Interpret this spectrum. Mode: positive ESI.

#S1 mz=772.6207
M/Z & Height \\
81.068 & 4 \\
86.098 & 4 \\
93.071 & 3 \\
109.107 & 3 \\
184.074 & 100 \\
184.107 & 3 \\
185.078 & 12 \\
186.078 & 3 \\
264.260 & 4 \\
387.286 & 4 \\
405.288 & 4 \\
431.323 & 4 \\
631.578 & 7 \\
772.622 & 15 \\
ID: Lipid: PC O-36:2 (C44H86NO7P, [M+H]+). Only the total of carbons and double bonds is known. Elutes at 9.0 min.
Assigned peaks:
  631.578: C38H80O4P+
  772.622: C44H87NO7P+ (precursor)

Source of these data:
Organism listed for the study: Pseudomonas aeruginosa group
Acquired on: maXis
Sample: setting: pH 6; material: sputum culture in artificial CF medium; health: cystic fibrosis
Title: WinCF pH Experiments
Keywords: cystic fibrosis
